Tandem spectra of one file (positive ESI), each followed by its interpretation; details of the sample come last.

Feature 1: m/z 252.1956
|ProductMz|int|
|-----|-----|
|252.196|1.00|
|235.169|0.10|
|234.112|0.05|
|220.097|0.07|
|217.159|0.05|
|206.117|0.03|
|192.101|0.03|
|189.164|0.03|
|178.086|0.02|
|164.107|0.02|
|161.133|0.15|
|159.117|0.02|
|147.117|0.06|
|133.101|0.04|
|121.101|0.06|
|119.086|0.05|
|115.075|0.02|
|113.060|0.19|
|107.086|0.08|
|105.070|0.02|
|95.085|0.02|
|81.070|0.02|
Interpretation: Composition C15H26NO2+; not identified further. Estimated probability 0.97. Observed at 4.6 min.

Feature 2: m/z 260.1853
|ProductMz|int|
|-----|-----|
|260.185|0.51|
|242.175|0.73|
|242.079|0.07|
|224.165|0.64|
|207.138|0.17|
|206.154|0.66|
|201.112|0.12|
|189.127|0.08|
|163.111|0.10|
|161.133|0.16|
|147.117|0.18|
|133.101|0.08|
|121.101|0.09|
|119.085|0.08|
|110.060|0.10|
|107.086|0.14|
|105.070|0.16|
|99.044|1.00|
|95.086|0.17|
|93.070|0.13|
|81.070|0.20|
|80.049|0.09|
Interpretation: Composition C13H26NO4+; not identified further. Estimated probability 0.99. Observed at 4.2 min.

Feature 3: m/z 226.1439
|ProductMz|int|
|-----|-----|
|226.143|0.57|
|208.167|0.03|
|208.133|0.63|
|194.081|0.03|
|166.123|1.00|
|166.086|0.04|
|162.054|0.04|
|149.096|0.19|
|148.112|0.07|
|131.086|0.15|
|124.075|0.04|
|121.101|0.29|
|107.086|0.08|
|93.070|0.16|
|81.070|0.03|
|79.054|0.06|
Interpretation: Composition C12H20NO3+; not identified further. Estimated probability 0.99. Observed at 4.5 min.

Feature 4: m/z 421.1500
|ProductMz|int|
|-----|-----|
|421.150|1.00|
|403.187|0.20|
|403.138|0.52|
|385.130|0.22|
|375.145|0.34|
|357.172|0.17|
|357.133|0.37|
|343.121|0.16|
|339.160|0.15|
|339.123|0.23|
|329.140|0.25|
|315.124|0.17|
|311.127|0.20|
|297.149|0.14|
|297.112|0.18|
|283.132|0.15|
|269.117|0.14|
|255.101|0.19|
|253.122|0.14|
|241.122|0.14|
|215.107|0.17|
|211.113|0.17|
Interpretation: Composition C21H25O9+; not identified further. Estimated probability 0.92. Observed at 4.5 min.

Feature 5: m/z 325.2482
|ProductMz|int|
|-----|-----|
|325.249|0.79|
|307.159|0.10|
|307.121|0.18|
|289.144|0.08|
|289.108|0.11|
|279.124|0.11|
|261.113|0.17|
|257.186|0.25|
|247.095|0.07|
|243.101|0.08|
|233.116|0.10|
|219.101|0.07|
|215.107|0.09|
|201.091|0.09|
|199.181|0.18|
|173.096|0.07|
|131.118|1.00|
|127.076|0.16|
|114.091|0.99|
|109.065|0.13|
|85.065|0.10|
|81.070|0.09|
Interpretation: Composition C18H33N2O3+; not identified further. Estimated probability 1.00. Observed at 4.2 min.

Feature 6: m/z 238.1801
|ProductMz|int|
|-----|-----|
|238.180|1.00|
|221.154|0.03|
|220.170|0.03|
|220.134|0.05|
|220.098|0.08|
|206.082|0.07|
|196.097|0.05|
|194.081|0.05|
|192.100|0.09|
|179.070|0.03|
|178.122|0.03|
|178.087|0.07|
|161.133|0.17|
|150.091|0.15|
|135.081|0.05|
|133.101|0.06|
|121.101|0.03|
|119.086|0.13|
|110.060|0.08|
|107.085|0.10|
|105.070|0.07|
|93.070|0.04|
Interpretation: Composition C14H24NO2+; not identified further. Estimated probability 0.98. Observed at 4.7 min.

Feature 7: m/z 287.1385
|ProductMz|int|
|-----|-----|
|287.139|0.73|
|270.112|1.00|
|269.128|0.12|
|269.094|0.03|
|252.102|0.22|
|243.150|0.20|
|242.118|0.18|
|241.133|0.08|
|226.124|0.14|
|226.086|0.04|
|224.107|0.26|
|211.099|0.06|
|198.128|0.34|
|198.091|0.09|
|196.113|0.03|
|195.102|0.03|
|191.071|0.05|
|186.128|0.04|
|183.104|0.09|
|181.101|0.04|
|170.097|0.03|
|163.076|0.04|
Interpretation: C16H19N2O3+; most likely C16H18N2O3 as [M+H]+. No structure assigned. Estimated probability 0.91. Observed at 4.2 min.

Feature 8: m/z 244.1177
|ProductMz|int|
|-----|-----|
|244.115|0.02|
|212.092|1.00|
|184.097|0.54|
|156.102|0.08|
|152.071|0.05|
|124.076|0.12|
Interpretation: C11H18NO5+; most likely C11H17NO5 as [M+H]+. No structure assigned. Likely class: Carboxylic acids and derivatives. Estimated probability 0.97. Observed at 4.7 min.

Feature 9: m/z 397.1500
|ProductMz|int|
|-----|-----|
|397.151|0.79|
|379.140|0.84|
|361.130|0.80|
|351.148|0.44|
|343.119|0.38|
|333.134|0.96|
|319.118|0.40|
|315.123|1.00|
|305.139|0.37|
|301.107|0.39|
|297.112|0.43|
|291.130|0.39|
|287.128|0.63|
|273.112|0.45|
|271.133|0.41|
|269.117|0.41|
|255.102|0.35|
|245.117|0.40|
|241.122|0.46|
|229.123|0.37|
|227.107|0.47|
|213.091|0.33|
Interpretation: C19H25O9+; most likely C19H24O9 as [M+H]+. No structure assigned. Estimated probability 0.96. Observed at 4.2 min.

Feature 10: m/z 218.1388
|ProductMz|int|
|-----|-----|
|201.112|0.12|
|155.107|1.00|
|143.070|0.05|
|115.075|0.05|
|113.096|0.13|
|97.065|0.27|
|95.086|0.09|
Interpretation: Composition C10H20NO4+; not identified further. Estimated probability 1.00. Observed at 4.3 min.

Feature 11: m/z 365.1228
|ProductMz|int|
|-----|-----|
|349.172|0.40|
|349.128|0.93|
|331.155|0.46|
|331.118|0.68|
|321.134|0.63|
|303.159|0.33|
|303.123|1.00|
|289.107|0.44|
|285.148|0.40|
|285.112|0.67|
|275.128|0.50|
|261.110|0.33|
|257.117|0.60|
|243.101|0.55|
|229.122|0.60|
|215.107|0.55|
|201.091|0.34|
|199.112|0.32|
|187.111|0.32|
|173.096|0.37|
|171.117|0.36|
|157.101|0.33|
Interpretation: Composition C18H21O8+; not identified further. This ion alone may not settle the call. Estimated probability 0.98. Observed at 4.5 min.

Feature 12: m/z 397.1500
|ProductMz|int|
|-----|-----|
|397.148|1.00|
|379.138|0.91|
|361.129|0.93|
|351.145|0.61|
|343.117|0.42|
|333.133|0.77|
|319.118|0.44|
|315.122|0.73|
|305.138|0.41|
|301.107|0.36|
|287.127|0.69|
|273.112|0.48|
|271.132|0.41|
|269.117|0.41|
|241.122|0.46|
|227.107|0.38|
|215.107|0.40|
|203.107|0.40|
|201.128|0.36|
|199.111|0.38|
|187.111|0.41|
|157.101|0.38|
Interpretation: C19H25O9+; most likely C19H24O9 as [M+H]+. No structure assigned. Estimated probability 0.97. Observed at 4.5 min.

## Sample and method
Source given for the study: environmental samples
Mass spectrometer: Q Exactive
Run details: latitude and longitude as deposited: 34.85 N, 121.57 W; method: C18 reverse phase, positive ESI, Q Exactive; extract: PPL solid-phase extraction, methanol elution; material: seawater dissolved organic matter
Data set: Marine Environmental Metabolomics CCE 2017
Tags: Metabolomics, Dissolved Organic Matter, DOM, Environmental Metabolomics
